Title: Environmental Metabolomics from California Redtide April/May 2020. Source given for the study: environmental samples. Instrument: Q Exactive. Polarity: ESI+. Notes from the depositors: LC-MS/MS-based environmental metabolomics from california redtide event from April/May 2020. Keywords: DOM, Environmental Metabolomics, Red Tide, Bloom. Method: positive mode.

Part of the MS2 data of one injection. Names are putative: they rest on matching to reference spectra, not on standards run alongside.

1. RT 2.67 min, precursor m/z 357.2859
90.9770|4
96.0812|7 [C6H10N+]
113.1078|2 [C6H13N2+]
114.0916|37 [C6H12NO+]
131.1180|9 [C6H15N2O+]
209.1646|7 [C12H21N2O+]
220.9345|4
226.1907|3
227.1752|31 [C12H23N2O2+]
244.2019|24 [C12H26N3O2+]
322.2485|5
339.1057|3
339.2746|4
340.2593|13
357.2858|100 [precursor]
ID: C18H37N4O3+; most likely C18H36N4O3 as [M+H]+. No structure assigned.
Ranked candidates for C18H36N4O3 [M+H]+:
NCCCCCC(=O)NCCCCCC(=O)NCCCCCC(N)=O (in silico), p=0.21
not listed, p=0.79

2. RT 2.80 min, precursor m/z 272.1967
114.0917|100 [C6H12NO+]
131.1181|7 [C6H15N2O+]
142.0865|8 [C7H12NO2+]
227.1754|17 [C12H23N2O2+ (CH3NO lost)]
244.2021|7 [C12H26N3O2+ (CO lost)]
255.1712|5 [C13H23N2O3+ (NH3 lost)]
272.1967|14 [precursor]
ID: The ion is C13H26N3O3+.
Ranked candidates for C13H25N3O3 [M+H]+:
NC(=O)CCCCCNC(=O)CCCCCNC=O (in silico), p=0.10
not listed, p=0.90

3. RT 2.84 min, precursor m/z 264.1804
88.0763|4
95.0859|3 [C7H11+]
97.0653|4 [C6H9O+]
101.0601|3 [C5H9O2+]
103.0395|7 [C4H7O3+]
109.0652|8 [C7H9O+]
118.0864|2
122.0814|6
123.0808|7
127.0757|7 [C7H11O2+]
145.0860|6 [C7H13O3+]
169.0860|32 [C9H13O3+ (C3H13NO2 lost)]
173.1174|2 [C9H17O3+ (C3H9NO2 lost)]
183.1017|9 [C10H15O3+ (C2H11NO2 lost)]
211.0963|2
216.1595|37 [C11H22NO3+ (CH4O2 lost)]
229.1071|4
264.1805|100 [precursor]
ID: The ion is C12H26NO5+.

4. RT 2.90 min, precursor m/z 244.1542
83.0497|28 [C5H7O+]
85.0290|100 [C4H5O2+]
101.0602|8 [C5H9O2+]
185.0808|42 [C9H13O4+ (C3H9N lost)]
244.1539|48 [precursor]
ID: C12H22NO4, seen as [M]+: CAR 5:1.

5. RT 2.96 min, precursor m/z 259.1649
96.0813|7 [C6H10N+]
114.0916|100 [C6H12NO+]
121.1014|12
123.0807|15
126.0599|15
128.0707|5 [C6H10NO2+]
206.1177|4 [C12H16NO2+ (2 H2O + NH3 lost)]
224.1286|9 [C12H18NO3+ (H2O + NH3 lost)]
241.1546|17 [C12H21N2O3+ (H2O lost)]
242.1410|10
259.1658|8 [precursor]
ID: C12H23N2O4+; most likely C12H22N2O4 as [M+H]+. No structure assigned.
Ranked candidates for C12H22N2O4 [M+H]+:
NC(=O)CCCCCNC(=O)CCCCC(=O)O (in silico), p=0.15
not listed, p=0.85

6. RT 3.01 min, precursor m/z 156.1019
79.0548|8 [C6H7+ (C2H7NO2 lost)]
83.0861|98 [C6H11+ (C2H3NO2 lost)]
85.1017|6 [C6H13+ (C2HNO2 lost)]
86.0970|28
91.0547|5 [C7H7+ (CH7NO2 lost)]
93.0704|30 [C7H9+ (CH5NO2 lost)]
95.0497|5 [C6H7O+ (C2H7NO lost)]
95.0860|24 [C7H11+ (CH3NO2 lost)]
96.0892|8
97.0652|8 [C6H9O+ (C2H5NO lost)]
110.0968|33 [C7H12N+ (CH2O2 lost)]
111.0808|100 [C7H11O+ (CH3NO lost)]
121.0650|12
128.1071|38 [C7H14NO+ (CO lost)]
129.0910|5 [C7H13O2+ (HCN lost)]
138.0912|22 [C8H12NO+ (H2O lost)]
139.0753|63 [C8H11O2+ (NH3 lost)]
156.1018|40 [precursor]
ID: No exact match. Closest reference: Norepinephrine, NCC(O)c1ccc(O)c(O)c1 ([M+H-H2O]+ 152.0706), shifted by +4.0313 (+H4). That gives C8H14NO2+. The formula is firmer than the structure.

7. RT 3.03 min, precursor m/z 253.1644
87.0446|4 [C4H7O2+]
89.0603|100 [C4H9O2+]
103.0757|6 [C5H11O2+]
133.0861|41 [C6H13O3+]
151.0969|6 [C6H15O4+]
177.1129|4 [C8H17O4+ (C3H8O2 lost)]
195.1003|5
197.1176|6
212.0595|10
230.0699|53
235.0948|4
236.0915|4
248.0808|6
ID: C11H25O6+; most likely C11H24O6 as [M+H]+. No structure assigned. Likely class: Organooxygen compounds.

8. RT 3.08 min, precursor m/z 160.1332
79.0549|20 [C6H7+ (C2H11NO2 lost)]
81.0705|11 [C6H9+ (C2H9NO2 lost)]
83.0861|45 [C6H11+ (C2H7NO2 lost)]
86.0606|8 [C4H8NO+ (C4H10O lost)]
97.1016|100 [C7H13+ (CH5NO2 lost)]
100.1125|9 [C6H14N+ (C2H4O2 lost)]
107.0859|32 [C8H11+ (2 H2O + NH3 lost)]
113.9640|12
125.0962|69 [C8H13O+ (H2O + NH3 lost)]
131.9743|4
142.1227|19 [C8H16NO+ (H2O lost)]
143.1067|8 [C8H15O2+ (NH3 lost)]
ID: The ion is C8H18NO2+.

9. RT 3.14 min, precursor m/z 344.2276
87.0447|7 [C4H7O2+]
89.0602|100 [C4H9O2+]
103.0394|9 [C4H7O3+]
114.0916|48
131.1181|6
133.0860|72 [C6H13O3+]
177.1121|18 [C8H17O4+]
227.1754|18
228.1592|8 [C12H22NO3+]
244.2015|10
326.2077|12
326.2442|6
327.2008|41
ID: The ion is C14H34NO8+.

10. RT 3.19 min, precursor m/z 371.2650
114.0916|73 [C6H12NO+]
128.0707|10 [C6H10NO2+]
131.1178|7 [C6H15N2O+]
227.1753|100 [C12H23N2O2+]
244.2018|11 [C12H26N3O2+]
354.2389|24 [C18H32N3O4+ (NH3 lost)]
371.2650|23 [precursor]
ID: C18H35N4O4+; most likely C18H34N4O4 as [M+H]+. No structure assigned.
Ranked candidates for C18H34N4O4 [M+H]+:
NC(=O)CCCCCNC(=O)CCCCCNC(=O)CCCCC(N)=O (in silico), p=0.22
not listed, p=0.78

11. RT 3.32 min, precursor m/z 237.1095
87.0445|2 [C4H7O2+]
93.0700|1 [C7H9+]
95.0862|1 [C7H11+]
103.0391|1 [C4H7O3+]
121.0644|1 [C8H9O+]
123.0805|1
135.0800|1 [C9H11O+]
139.0348|1
149.0958|1 [C10H13O+ (CH5NaO3 lost)]
162.0534|1
171.0582|1
177.0898|1 [C9H14NaO2+ (C2H4O2 lost)]
179.0680|1 [C8H12NaO3+ (C3H6O lost)]
191.1057|1 [C10H16NaO2+ (CH2O2 lost)]
194.0608|1
205.0676|1
219.1009|1
237.1094|100 [precursor]
ID: The ion is C11H18NaO4+.

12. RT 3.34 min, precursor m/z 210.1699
99.0811|6 [C6H11O+]
117.0913|100 [C6H13O2+ (C3H11NO2 lost)]
149.0596|4
175.1328|11 [C9H19O3+ (H2O + NH3 lost)]
193.1434|50 [C9H21O4+ (NH3 lost)]
ID: C9H24NO4+; most likely C9H20O4 as [M+NH4]+. No structure assigned. Likely class: Organooxygen compounds.
Ranked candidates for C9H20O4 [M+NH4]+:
1-[2-(2-hydroxypropoxy)propoxy]propan-2-ol, CC(O)COCC(C)OCC(C)O, p=0.12
3-[3-(3-hydroxypropoxy)propoxy]propan-1-ol, OCCCOCCCOCCCO, p=0.08
not listed, p=0.80
